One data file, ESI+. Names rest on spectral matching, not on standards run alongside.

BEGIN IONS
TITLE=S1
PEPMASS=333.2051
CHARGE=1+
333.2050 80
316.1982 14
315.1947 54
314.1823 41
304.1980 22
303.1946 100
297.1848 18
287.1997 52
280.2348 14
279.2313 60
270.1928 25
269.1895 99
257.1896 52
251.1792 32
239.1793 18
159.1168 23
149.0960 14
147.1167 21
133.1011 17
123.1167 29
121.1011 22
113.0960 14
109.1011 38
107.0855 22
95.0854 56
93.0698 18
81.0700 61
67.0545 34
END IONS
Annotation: Composition C20H29O4+; not identified further. RT 237 s.
Assigned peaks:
  m/z 67.0545 C5H7+
  m/z 81.0700 C6H9+
  m/z 93.0698 C7H9+
  m/z 95.0854 C7H11+
  m/z 107.0855 C8H11+
  m/z 109.1011 C8H13+
  m/z 113.0960 C7H13O+
  m/z 123.1167 C9H15+
  m/z 147.1167 C11H15+
  m/z 149.0960 C10H13O+
  m/z 159.1168 C12H15+
  m/z 239.1793 C18H23+ (loss of C2H6O4)
  m/z 251.1792 C19H23+ (loss of CH6O4)
  m/z 257.1896 C18H25O+ (loss of C2H4O3)
  m/z 269.1895 C19H25O+ (loss of CH2O2 + H2O)
  m/z 287.1997 C19H27O2+ (loss of CH2O2)
  m/z 297.1848 C20H25O2+ (loss of 2 H2O)
  m/z 303.1946 C19H27O3+ (loss of CH2O)
  m/z 315.1947 C20H27O3+ (loss of H2O)
  m/z 333.2050 precursor

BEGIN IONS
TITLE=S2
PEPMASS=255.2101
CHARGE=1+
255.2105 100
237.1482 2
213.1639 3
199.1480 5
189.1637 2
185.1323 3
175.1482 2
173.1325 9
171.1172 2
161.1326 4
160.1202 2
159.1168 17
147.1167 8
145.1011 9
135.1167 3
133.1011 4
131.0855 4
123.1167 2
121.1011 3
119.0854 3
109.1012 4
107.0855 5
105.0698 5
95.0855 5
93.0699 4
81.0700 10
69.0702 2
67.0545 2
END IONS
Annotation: Composition C19H27+; not identified further. Class: Steroids and steroid derivatives. RT 237 s.
Assigned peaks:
  m/z 67.0545 C5H7+
  m/z 69.0702 C5H9+
  m/z 81.0700 C6H9+
  m/z 93.0699 C7H9+
  m/z 95.0855 C7H11+
  m/z 105.0698 C8H9+
  m/z 107.0855 C8H11+
  m/z 109.1012 C8H13+
  m/z 119.0854 C9H11+
  m/z 123.1167 C9H15+
  m/z 131.0855 C10H11+
  m/z 135.1167 C10H15+
  m/z 145.1011 C11H13+
  m/z 147.1167 C11H15+
  m/z 159.1168 C12H15+ (loss of C7H12)
  m/z 161.1326 C12H17+ (loss of C7H10)
  m/z 171.1172 C13H15+ (loss of C6H12)
  m/z 173.1325 C13H17+ (loss of C6H10)
  m/z 175.1482 C13H19+ (loss of C6H8)
  m/z 185.1323 C14H17+ (loss of C5H10)
  m/z 189.1637 C14H21+ (loss of C5H6)
  m/z 199.1480 C15H19+ (loss of C4H8)
  m/z 213.1639 C16H21+ (loss of C3H6)
  m/z 255.2105 precursor

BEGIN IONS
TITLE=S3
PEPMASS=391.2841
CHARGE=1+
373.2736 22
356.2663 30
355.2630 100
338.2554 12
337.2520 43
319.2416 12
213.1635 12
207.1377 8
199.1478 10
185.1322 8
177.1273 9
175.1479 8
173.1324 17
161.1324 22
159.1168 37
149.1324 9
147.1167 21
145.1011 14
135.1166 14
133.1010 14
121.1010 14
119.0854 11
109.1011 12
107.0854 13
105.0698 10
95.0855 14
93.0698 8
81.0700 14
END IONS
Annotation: C24H39O4+; most likely C24H38O4 as [M+H]+. No structure assigned. Class: Steroids and steroid derivatives. RT 232 s.
Chance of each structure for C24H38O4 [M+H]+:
  3beta,6beta-Dihydroxychol-4-en-24-oic Acid, CC(CCC(=O)O)C1CCC2C3CC(O)C4=CC(O)CCC4(C)C3CCC12C: 6%
  3beta,7beta-Dihydroxychol-5-en-24-oic Acid, CC(CCC(=O)O)C1CCC2C3C(O)C=C4CC(O)CCC4(C)C3CCC12C: 6%
  something else: 88%
Assigned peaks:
  m/z 81.0700 C6H9+
  m/z 93.0698 C7H9+
  m/z 95.0855 C7H11+
  m/z 105.0698 C8H9+
  m/z 107.0854 C8H11+
  m/z 109.1011 C8H13+
  m/z 119.0854 C9H11+
  m/z 135.1166 C10H15+
  m/z 145.1011 C11H13+
  m/z 147.1167 C11H15+
  m/z 149.1324 C11H17+
  m/z 159.1168 C12H15+
  m/z 161.1324 C12H17+
  m/z 173.1324 C13H17+
  m/z 175.1479 C13H19+
  m/z 177.1273 C12H17O+
  m/z 185.1322 C14H17+
  m/z 199.1478 C15H19+
  m/z 207.1377 C13H19O2+
  m/z 213.1635 C16H21+
  m/z 319.2416 C24H31+ (loss of H8O4)
  m/z 337.2520 C24H33O+ (loss of 3 H2O)
  m/z 355.2630 C24H35O2+ (loss of 2 H2O)
  m/z 373.2736 C24H37O3+ (loss of H2O)

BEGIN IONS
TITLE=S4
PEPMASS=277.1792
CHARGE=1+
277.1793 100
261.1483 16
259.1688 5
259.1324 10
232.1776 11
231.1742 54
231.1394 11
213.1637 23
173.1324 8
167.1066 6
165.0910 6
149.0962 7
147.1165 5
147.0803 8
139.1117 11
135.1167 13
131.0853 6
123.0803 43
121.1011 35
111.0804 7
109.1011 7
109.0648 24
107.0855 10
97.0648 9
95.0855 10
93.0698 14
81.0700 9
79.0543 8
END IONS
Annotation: Composition C17H25O3+; not identified further. RT 237 s.
Assigned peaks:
  m/z 79.0543 C6H7+
  m/z 81.0700 C6H9+
  m/z 93.0698 C7H9+
  m/z 95.0855 C7H11+
  m/z 97.0648 C6H9O+
  m/z 107.0855 C8H11+
  m/z 109.0648 C7H9O+
  m/z 109.1011 C8H13+
  m/z 111.0804 C7H11O+
  m/z 123.0803 C8H11O+
  m/z 131.0853 C10H11+
  m/z 135.1167 C10H15+
  m/z 139.1117 C9H15O+
  m/z 147.0803 C10H11O+
  m/z 147.1165 C11H15+
  m/z 149.0962 C10H13O+
  m/z 165.0910 C10H13O2+
  m/z 167.1066 C10H15O2+
  m/z 173.1324 C13H17+
  m/z 213.1637 C16H21+ (loss of CH2O2 + H2O)
  m/z 231.1742 C16H23O+ (loss of CH2O2)
  m/z 259.1688 C17H23O2+ (loss of H2O)
  m/z 261.1483 C16H21O3+ (loss of CH4)
  m/z 277.1793 precursor

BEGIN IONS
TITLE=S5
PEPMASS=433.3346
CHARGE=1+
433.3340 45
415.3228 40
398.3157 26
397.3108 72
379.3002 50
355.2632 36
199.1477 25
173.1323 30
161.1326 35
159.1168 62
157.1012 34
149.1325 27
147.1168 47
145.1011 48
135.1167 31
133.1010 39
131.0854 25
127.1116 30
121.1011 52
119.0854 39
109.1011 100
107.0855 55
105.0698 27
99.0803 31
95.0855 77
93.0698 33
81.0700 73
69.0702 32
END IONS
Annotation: Composition C27H45O4+; not identified further. RT 229 s.
Assigned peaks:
  m/z 69.0702 C5H9+
  m/z 81.0700 C6H9+
  m/z 93.0698 C7H9+
  m/z 95.0855 C7H11+
  m/z 99.0803 C6H11O+
  m/z 105.0698 C8H9+
  m/z 107.0855 C8H11+
  m/z 109.1011 C8H13+
  m/z 119.0854 C9H11+
  m/z 127.1116 C8H15O+
  m/z 131.0854 C10H11+
  m/z 135.1167 C10H15+
  m/z 145.1011 C11H13+
  m/z 147.1168 C11H15+
  m/z 149.1325 C11H17+
  m/z 157.1012 C12H13+
  m/z 159.1168 C12H15+
  m/z 161.1326 C12H17+
  m/z 173.1323 C13H17+
  m/z 199.1477 C15H19+
  m/z 355.2632 C24H35O2+ (loss of C3H10O2)
  m/z 379.3002 C27H39O+ (loss of 3 H2O)
  m/z 397.3108 C27H41O2+ (loss of 2 H2O)
  m/z 415.3228 C27H43O3+ (loss of H2O)
  m/z 433.3340 precursor

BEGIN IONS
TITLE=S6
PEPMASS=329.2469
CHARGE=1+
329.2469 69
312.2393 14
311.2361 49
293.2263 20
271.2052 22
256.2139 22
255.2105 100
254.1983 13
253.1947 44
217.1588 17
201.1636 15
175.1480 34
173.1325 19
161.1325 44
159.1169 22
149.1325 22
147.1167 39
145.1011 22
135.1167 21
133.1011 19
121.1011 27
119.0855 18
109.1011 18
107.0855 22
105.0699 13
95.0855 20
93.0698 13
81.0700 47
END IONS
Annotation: Composition C22H33O2+; not identified further. Class: Steroids and steroid derivatives. RT 232 s.
Assigned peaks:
  m/z 81.0700 C6H9+
  m/z 93.0698 C7H9+
  m/z 95.0855 C7H11+
  m/z 105.0699 C8H9+
  m/z 107.0855 C8H11+
  m/z 109.1011 C8H13+
  m/z 119.0855 C9H11+
  m/z 135.1167 C10H15+
  m/z 145.1011 C11H13+
  m/z 147.1167 C11H15+
  m/z 149.1325 C11H17+
  m/z 159.1169 C12H15+
  m/z 161.1325 C12H17+
  m/z 173.1325 C13H17+
  m/z 175.1480 C13H19+
  m/z 201.1636 C15H21+
  m/z 217.1588 C15H21O+
  m/z 253.1947 C19H25+ (loss of C3H8O2)
  m/z 255.2105 C19H27+ (loss of C3H6O2)
  m/z 271.2052 C19H27O+ (loss of C3H6O)
  m/z 293.2263 C22H29+ (loss of 2 H2O)
  m/z 311.2361 C22H31O+ (loss of H2O)
  m/z 329.2469 precursor

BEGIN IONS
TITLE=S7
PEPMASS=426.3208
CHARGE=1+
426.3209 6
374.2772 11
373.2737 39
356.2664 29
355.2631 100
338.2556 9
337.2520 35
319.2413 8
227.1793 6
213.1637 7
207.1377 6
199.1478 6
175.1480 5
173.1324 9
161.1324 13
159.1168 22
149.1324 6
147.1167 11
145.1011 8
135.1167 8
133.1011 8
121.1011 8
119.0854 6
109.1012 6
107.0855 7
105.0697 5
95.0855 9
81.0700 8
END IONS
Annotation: Tentative: cholic acid (C24H40O5, [M+NH4]+), CC(CCC(=O)O)C1CCC2C3C(O)CC4CC(O)CCC4(C)C3CC(O)C12C, or a close isomer. Belongs to Lipids and lipid-like molecules > Steroids and steroid derivatives. RT 233 s.
Assigned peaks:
  m/z 81.0700 C6H9+
  m/z 95.0855 C7H11+
  m/z 105.0697 C8H9+
  m/z 107.0855 C8H11+
  m/z 109.1012 C8H13+
  m/z 119.0854 C9H11+
  m/z 135.1167 C10H15+
  m/z 145.1011 C11H13+
  m/z 147.1167 C11H15+
  m/z 149.1324 C11H17+
  m/z 159.1168 C12H15+
  m/z 161.1324 C12H17+
  m/z 173.1324 C13H17+
  m/z 175.1480 C13H19+
  m/z 199.1478 C15H19+
  m/z 207.1377 C13H19O2+
  m/z 213.1637 C16H21+
  m/z 227.1793 C17H23+
  m/z 337.2520 C24H33O+ (loss of H11NO4)
  m/z 355.2631 C24H35O2+ (loss of H9NO3)
  m/z 373.2737 C24H37O3+ (loss of 2 H2O + NH3)
  m/z 426.3209 precursor

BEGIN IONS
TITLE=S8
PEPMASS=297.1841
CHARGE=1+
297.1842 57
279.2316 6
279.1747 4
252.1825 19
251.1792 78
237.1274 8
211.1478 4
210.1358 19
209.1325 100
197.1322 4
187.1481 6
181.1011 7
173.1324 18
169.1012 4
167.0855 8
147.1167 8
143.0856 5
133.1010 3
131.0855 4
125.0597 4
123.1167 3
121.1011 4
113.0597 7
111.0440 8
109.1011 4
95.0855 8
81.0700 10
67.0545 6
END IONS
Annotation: Composition C20H25O2+; not identified further. RT 232 s.
Assigned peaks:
  m/z 67.0545 C5H7+
  m/z 81.0700 C6H9+
  m/z 95.0855 C7H11+
  m/z 111.0440 C6H7O2+
  m/z 113.0597 C6H9O2+
  m/z 125.0597 C7H9O2+
  m/z 131.0855 C10H11+
  m/z 143.0856 C11H11+
  m/z 147.1167 C11H15+
  m/z 167.0855 C13H11+
  m/z 173.1324 C13H17+
  m/z 181.1011 C14H13+
  m/z 187.1481 C14H19+
  m/z 197.1322 C15H17+
  m/z 209.1325 C16H17+ (loss of C4H8O2)
  m/z 237.1274 C17H17O+ (loss of C3H8O)
  m/z 251.1792 C19H23+ (loss of CH2O2)
  m/z 297.1842 precursor

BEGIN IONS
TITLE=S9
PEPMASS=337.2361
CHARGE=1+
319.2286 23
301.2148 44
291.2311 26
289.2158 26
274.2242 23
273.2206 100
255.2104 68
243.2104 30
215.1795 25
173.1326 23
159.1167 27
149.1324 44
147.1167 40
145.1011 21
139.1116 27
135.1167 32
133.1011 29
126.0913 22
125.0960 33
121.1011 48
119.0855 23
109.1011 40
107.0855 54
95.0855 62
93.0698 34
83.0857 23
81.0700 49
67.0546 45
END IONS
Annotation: Composition C20H33O4+; not identified further. RT 229 s.
Assigned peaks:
  m/z 67.0546 C5H7+
  m/z 81.0700 C6H9+
  m/z 83.0857 C6H11+
  m/z 93.0698 C7H9+
  m/z 95.0855 C7H11+
  m/z 107.0855 C8H11+
  m/z 109.1011 C8H13+
  m/z 119.0855 C9H11+
  m/z 125.0960 C8H13O+
  m/z 135.1167 C10H15+
  m/z 139.1116 C9H15O+
  m/z 145.1011 C11H13+
  m/z 147.1167 C11H15+
  m/z 149.1324 C11H17+
  m/z 159.1167 C12H15+
  m/z 173.1326 C13H17+
  m/z 215.1795 C16H23+
  m/z 243.2104 C18H27+ (loss of C2H6O4)
  m/z 255.2104 C19H27+ (loss of CH6O4)
  m/z 273.2206 C19H29O+ (loss of CH2O2 + H2O)
  m/z 289.2158 C19H29O2+ (loss of CH4O2)
  m/z 291.2311 C19H31O2+ (loss of CH2O2)
  m/z 301.2148 C20H29O2+ (loss of 2 H2O)
  m/z 319.2286 C20H31O3+ (loss of H2O)

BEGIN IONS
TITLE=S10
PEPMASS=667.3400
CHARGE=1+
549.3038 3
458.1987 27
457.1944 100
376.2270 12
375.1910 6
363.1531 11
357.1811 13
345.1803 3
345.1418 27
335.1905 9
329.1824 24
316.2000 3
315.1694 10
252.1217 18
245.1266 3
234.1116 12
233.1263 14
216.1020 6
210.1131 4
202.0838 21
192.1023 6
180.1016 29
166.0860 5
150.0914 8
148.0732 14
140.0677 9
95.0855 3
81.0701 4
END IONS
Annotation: No annotation. RT 232 s.

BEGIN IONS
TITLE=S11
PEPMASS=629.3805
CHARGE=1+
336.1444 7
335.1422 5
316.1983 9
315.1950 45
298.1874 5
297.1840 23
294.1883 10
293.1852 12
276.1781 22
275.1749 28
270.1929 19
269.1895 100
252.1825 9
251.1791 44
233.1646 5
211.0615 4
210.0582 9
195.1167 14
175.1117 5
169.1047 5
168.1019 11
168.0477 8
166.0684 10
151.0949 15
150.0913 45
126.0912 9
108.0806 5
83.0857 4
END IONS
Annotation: Unknown. RT 240 s.

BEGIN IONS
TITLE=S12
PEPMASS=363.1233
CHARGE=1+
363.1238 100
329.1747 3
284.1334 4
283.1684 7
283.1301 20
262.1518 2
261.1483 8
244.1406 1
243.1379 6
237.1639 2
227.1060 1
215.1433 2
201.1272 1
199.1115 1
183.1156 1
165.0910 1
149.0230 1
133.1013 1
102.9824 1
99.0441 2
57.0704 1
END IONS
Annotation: C17H24NaO5S+; most likely C17H24O5S as [M+Na]+. No structure assigned. Another ion of the same compound would help confirm this. RT 228 s.
Assigned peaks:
  m/z 99.0441 C5H7O2+
  m/z 102.9824 CH4NaO2S+
  m/z 215.1433 C15H19O+
  m/z 261.1483 C16H21O3+
  m/z 283.1301 C16H20NaO3+ (loss of CH4O2S)
  m/z 283.1684 C17H24NaO2+ (loss of SO3)
  m/z 363.1238 precursor

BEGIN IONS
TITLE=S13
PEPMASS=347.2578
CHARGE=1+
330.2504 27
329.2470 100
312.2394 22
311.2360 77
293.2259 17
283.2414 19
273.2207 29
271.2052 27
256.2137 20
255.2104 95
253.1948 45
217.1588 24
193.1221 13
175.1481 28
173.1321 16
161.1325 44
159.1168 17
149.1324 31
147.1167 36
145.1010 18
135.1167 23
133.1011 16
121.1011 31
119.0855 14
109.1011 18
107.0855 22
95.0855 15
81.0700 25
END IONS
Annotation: Composition C22H35O3+; not identified further. Class: Steroids and steroid derivatives. RT 232 s.
Chance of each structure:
  CC1C(=O)OC2CC3C4CCC5CC(O)CCC5(C)C4CCC3(C)C21 as [M+H]+: 13%
  Dinordeoxycholic acid, CC(C(=O)O)C1CCC2C3CCC4CC(O)CCC4(C)C3CC(O)C12C as [M+H-H2O]+: 6%
  Bis-nor-chenodeoxycholic-acid, CC(C(=O)O)C1CCC2C3C(O)CC4CC(O)CCC4(C)C3CCC12C as [M+H-H2O]+: 4%
  something else: 77%
Assigned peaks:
  m/z 81.0700 C6H9+
  m/z 95.0855 C7H11+
  m/z 107.0855 C8H11+
  m/z 109.1011 C8H13+
  m/z 119.0855 C9H11+
  m/z 135.1167 C10H15+
  m/z 145.1010 C11H13+
  m/z 147.1167 C11H15+
  m/z 149.1324 C11H17+
  m/z 159.1168 C12H15+
  m/z 161.1325 C12H17+
  m/z 173.1321 C13H17+
  m/z 175.1481 C13H19+
  m/z 193.1221 C12H17O2+
  m/z 217.1588 C15H21O+
  m/z 253.1948 C19H25+ (loss of C3H10O3)
  m/z 255.2104 C19H27+ (loss of C3H8O3)
  m/z 271.2052 C19H27O+ (loss of C3H8O2)
  m/z 273.2207 C19H29O+ (loss of C3H6O2)
  m/z 283.2414 C21H31+ (loss of CH2O2 + H2O)
  m/z 293.2259 C22H29+ (loss of 3 H2O)
  m/z 311.2360 C22H31O+ (loss of 2 H2O)
  m/z 329.2470 C22H33O2+ (loss of H2O)

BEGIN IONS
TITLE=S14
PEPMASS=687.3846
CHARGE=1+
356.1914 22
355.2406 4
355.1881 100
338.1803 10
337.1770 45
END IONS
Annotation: Composition C40H56NaO8+; not identified further. RT 239 s.
Assigned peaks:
  m/z 337.1770 C20H26NaO3+

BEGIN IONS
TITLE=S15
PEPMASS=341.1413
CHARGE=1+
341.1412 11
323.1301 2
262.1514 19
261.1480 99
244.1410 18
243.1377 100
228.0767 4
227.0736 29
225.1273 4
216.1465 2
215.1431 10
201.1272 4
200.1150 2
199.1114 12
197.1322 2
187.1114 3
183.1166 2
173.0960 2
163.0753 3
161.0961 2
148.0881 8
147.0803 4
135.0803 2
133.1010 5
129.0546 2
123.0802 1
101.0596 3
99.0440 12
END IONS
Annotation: Composition C17H25O5S+; not identified further. Another ion of the same compound would help confirm this. RT 228 s.
Assigned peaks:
  m/z 99.0440 C5H7O2+
  m/z 199.1114 C14H15O+
  m/z 215.1431 C15H19O+
  m/z 227.0736 C11H15O3S+
  m/z 243.1377 C16H19O2+ (loss of CH6O3S)
  m/z 261.1480 C16H21O3+ (loss of CH4O2S)
  m/z 341.1412 precursor

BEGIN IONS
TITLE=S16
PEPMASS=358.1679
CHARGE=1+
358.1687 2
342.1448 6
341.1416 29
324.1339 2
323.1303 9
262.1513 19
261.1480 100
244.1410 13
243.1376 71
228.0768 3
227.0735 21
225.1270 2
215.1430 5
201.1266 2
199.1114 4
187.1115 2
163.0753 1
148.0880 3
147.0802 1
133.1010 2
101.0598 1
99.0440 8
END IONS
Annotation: C17H28NO5S+; most likely C17H24O5S as [M+NH4]+. No structure assigned. RT 228 s.
Assigned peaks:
  m/z 99.0440 C5H7O2+
  m/z 199.1114 C14H15O+
  m/z 215.1430 C15H19O+
  m/z 227.0735 C11H15O3S+
  m/z 243.1376 C16H19O2+
  m/z 261.1480 C16H21O3+ (loss of CH7NO2S)
  m/z 323.1303 C17H23O4S+ (loss of H2O + NH3)
  m/z 341.1416 C17H25O5S+ (loss of NH3)
  m/z 358.1687 precursor

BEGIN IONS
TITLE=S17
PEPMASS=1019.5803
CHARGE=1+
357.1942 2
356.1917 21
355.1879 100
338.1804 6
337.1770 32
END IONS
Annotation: No confident match or formula. RT 240 s.

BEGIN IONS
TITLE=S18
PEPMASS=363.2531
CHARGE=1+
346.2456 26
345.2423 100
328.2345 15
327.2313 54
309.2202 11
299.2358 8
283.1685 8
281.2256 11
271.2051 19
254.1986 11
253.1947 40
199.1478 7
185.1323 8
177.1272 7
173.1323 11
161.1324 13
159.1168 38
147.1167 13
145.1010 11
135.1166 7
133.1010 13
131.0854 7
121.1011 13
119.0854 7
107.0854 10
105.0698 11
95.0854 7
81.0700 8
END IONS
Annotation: C22H35O4+; most likely C22H34O4 as [M+H]+. No structure assigned. Class: Steroids and steroid derivatives. RT 236 s.
Chance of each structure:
  Dinorhyocholic acid, CC(C(=O)O)C1CCC2C3C(O)C(O)C4CC(O)CCC4(C)C3CCC12C as [M+H-H2O]+: 12%
  CC1C(=O)OC2CC3C4CCC5CC(O)C(O)CC5(C)C4CCC3(C)C21 as [M+H]+: 9%
  CC(C(=O)O)C1CCC2C3CCC4CC(O)CCC4(C)C3C(=O)CC12C as [M+H]+: 8%
  Dinoravicholic acid, CC(C(=O)O)C1C(O)CC2C3C(O)CC4CC(O)CCC4(C)C3CCC21C as [M+H-H2O]+: 7%
  something else: 64%
Assigned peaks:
  m/z 81.0700 C6H9+
  m/z 95.0854 C7H11+
  m/z 105.0698 C8H9+
  m/z 107.0854 C8H11+
  m/z 119.0854 C9H11+
  m/z 131.0854 C10H11+
  m/z 135.1166 C10H15+
  m/z 145.1010 C11H13+
  m/z 147.1167 C11H15+
  m/z 159.1168 C12H15+
  m/z 161.1324 C12H17+
  m/z 173.1323 C13H17+
  m/z 177.1272 C12H17O+
  m/z 185.1323 C14H17+
  m/z 199.1478 C15H19+
  m/z 253.1947 C19H25+
  m/z 271.2051 C19H27O+ (loss of C3H8O3)
  m/z 281.2256 C21H29+ (loss of CH6O4)
  m/z 283.1685 C19H23O2+ (loss of C3H12O2)
  m/z 299.2358 C21H31O+ (loss of CH2O2 + H2O)
  m/z 309.2202 C22H29O+ (loss of 3 H2O)
  m/z 327.2313 C22H31O2+ (loss of 2 H2O)
  m/z 345.2423 C22H33O3+ (loss of H2O)

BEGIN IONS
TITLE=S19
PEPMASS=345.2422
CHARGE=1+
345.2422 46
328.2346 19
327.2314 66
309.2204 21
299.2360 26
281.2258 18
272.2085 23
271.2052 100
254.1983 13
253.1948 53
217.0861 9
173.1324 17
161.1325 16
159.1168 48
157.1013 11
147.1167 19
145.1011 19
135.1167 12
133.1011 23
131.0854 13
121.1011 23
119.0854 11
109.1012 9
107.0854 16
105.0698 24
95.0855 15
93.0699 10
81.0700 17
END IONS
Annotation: Composition C22H33O3+; not identified further. RT 242 s.
Assigned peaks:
  m/z 81.0700 C6H9+
  m/z 93.0699 C7H9+
  m/z 95.0855 C7H11+
  m/z 105.0698 C8H9+
  m/z 107.0854 C8H11+
  m/z 109.1012 C8H13+
  m/z 119.0854 C9H11+
  m/z 131.0854 C10H11+
  m/z 135.1167 C10H15+
  m/z 145.1011 C11H13+
  m/z 147.1167 C11H15+
  m/z 157.1013 C12H13+
  m/z 159.1168 C12H15+
  m/z 161.1325 C12H17+
  m/z 173.1324 C13H17+
  m/z 217.0861 C13H13O3+
  m/z 253.1948 C19H25+ (loss of C3H8O3)
  m/z 271.2052 C19H27O+ (loss of C3H6O2)
  m/z 281.2258 C21H29+ (loss of CH2O2 + H2O)
  m/z 299.2360 C21H31O+ (loss of CH2O2)
  m/z 309.2204 C22H29O+ (loss of 2 H2O)
  m/z 327.2314 C22H31O2+ (loss of H2O)
  m/z 345.2422 precursor

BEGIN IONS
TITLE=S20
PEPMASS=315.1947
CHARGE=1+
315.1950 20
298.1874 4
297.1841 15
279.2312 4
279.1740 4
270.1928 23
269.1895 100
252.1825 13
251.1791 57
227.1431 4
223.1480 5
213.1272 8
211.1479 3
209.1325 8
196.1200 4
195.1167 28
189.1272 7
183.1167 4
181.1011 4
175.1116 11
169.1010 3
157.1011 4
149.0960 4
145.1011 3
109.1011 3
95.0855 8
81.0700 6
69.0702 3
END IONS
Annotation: Composition C20H27O3+; not identified further. RT 237 s.
Assigned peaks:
  m/z 81.0700 C6H9+
  m/z 95.0855 C7H11+
  m/z 149.0960 C10H13O+
  m/z 157.1011 C12H13+
  m/z 175.1116 C12H15O+
  m/z 183.1167 C14H15+
  m/z 189.1272 C13H17O+
  m/z 195.1167 C15H15+
  m/z 209.1325 C16H17+
  m/z 213.1272 C15H17O+
  m/z 223.1480 C17H19+ (loss of C3H8O3)
  m/z 251.1791 C19H23+ (loss of CH2O2 + H2O)
  m/z 269.1895 C19H25O+ (loss of CH2O2)
  m/z 279.1740 C20H23O+ (loss of 2 H2O)
  m/z 297.1841 C20H25O2+ (loss of H2O)
  m/z 315.1950 precursor

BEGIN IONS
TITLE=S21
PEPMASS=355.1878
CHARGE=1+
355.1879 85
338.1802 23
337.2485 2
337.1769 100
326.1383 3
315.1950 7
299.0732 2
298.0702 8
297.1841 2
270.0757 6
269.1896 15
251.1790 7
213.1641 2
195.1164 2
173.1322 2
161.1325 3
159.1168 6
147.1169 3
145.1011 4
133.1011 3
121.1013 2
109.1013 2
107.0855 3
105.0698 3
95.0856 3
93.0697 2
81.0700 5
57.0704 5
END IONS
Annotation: C20H28NaO4+; most likely C20H28O4 as [M+Na]+. No structure assigned. Class: Prenol lipids. RT 239 s.
Assigned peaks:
  m/z 57.0704 C4H9+
  m/z 81.0700 C6H9+
  m/z 159.1168 C12H15+
  m/z 251.1790 C19H23+
  m/z 269.1896 C19H25O+ (loss of CH3NaO3)
  m/z 315.1950 C20H27O3+ (loss of HNaO)
  m/z 337.1769 C20H26NaO3+ (loss of H2O)
  m/z 355.1879 precursor

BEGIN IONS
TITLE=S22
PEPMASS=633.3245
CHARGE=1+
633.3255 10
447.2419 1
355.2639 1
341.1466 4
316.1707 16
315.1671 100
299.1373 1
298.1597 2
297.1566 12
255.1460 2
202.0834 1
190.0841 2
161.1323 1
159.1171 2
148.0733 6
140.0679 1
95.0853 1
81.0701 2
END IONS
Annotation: No confident match or formula. RT 233 s.

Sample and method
Sample origin: Rattus norvegicus
Mass spectrometer: Q Exactive
Study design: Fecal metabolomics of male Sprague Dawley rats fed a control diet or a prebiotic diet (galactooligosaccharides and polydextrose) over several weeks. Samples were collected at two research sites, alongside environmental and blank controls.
Material: feces
Data set: ONR RatStudy
Tags: Sleep Deprivation
